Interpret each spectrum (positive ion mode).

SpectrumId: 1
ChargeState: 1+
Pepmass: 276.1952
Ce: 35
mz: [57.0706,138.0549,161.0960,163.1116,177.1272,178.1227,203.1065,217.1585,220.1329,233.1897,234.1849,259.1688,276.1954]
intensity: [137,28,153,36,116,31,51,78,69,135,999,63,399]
ion: ["C4H9+",null,"C11H13O+",null,"C12H17O+ (C5H9NO lost)",null,"C13H15O2+ (C4H11N lost)","C15H21O+ (C2H5NO lost)","C13H18NO2+ (C4H8 lost)","C16H25O+ (HNCO lost)","C15H24NO+ (C2H2O lost)","C17H23O2+ (NH3 lost)","C17H26NO2+ (precursor)"]
Annotation: Composition C17H26NO2+; not identified further. Eluted at 3.8 min.
Chance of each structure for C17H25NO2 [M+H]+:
CC(C)(C)c1cc(C2CC(=O)N2)cc(C(C)(C)C)c1O (in silico) 10%
3-(3,5-ditert-butyl-2-hydroxyphenyl)prop-2-enamide, CC(C)(C)c1cc(C=CC(N)=O)c(O)c(C(C)(C)C)c1 3%
something else 87%

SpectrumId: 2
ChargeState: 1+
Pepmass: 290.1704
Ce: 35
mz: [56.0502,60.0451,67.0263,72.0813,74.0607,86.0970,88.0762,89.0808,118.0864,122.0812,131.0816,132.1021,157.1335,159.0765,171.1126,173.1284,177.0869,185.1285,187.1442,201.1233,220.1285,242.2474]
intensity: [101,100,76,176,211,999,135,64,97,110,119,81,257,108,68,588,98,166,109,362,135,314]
ion: ["C3H6N+","C2H6NO+",null,"C4H10N+","C3H8NO+","C5H12N+","C4H10NO+",null,"C5H12NO2+","C4H12NO3+","C5H11N2O2+","C6H14NO2+","C8H17N2O+","C6H11N2O3+","C8H15N2O2+","C8H17N2O2+","C6H13N2O4+","C9H17N2O2+","C9H19N2O2+","C9H17N2O3+ (C3H7NO2 lost)",null,null]
Annotation: C12H24N3O5+; most likely C12H23N3O5 as [M+H]+. No structure assigned. Eluted at 3.7 min.
Chance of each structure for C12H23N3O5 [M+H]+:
Leu-Ala-Ser, CC(C)CC(N)C(=O)NC(C)C(=O)NC(CO)C(=O)O 7%
Ile-Ala-Ser, CCC(C)C(N)C(=O)NC(C)C(=O)NC(CO)C(=O)O 3%
something else 90%

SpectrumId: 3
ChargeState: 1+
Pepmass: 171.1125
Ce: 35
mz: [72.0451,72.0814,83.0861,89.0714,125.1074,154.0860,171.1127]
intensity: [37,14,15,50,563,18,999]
ion: ["C3H6NO+ (C5H9NO lost)",null,null,"C3H9N2O+ (C5H6O lost)","C7H13N2+ (CH2O2 lost)",null,"C8H15N2O2+ (precursor)"]
Annotation: C8H15N2O2+; most likely C8H14N2O2 as [M+H]+. No structure assigned. Class: Carboxylic acids and derivatives. Eluted at 3.7 min.

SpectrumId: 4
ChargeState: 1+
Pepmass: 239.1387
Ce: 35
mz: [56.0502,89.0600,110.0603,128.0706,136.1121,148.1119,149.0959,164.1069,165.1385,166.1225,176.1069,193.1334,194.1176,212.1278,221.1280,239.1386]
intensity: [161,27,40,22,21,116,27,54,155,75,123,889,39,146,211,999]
ion: ["C3H6N+",null,"C6H8NO+",null,null,"C10H14N+ (C2H5NO3 lost)",null,"C10H14NO+ (C2H5NO2 lost)","C10H17N2+ (C2H2O3 lost)","C10H16NO+ (C2H3NO2 lost)","C11H14NO+ (CH5NO2 lost)","C11H17N2O+ (CH2O2 lost)","C11H16NO2+ (CH3NO lost)","C11H18NO3+ (HCN lost)","C12H17N2O2+ (H2O lost)","C12H19N2O3+ (precursor)"]
Annotation: Composition C12H19N2O3+; not identified further. Eluted at 3.8 min.

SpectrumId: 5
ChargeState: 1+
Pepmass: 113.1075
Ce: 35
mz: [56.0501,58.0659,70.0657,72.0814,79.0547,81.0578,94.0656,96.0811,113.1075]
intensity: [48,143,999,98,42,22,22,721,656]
ion: ["C3H6N+ (C3H7N lost)","C3H8N+ (C3H5N lost)","C4H8N+ (C2H5N lost)","C4H10N+ (C2H3N lost)",null,null,null,"C6H10N+ (NH3 lost)","C6H13N2+ (precursor)"]
Annotation: C6H13N2+; most likely C6H12N2 as [M+H]+. No structure assigned. Eluted at 3.8 min.

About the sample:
Mass spectrometer: Q Exactive
Method: HILIC positive mode DDA
Treatment: 13C7,15N-labelled homarine
Material: marine particulate matter on filter
Time: 96 hours
Setting: Puget Sound seawater, 8 m depth, summer
Dose: 90 nM
Latitude and longitude as deposited: 48.15 N, 123.01 W
Study: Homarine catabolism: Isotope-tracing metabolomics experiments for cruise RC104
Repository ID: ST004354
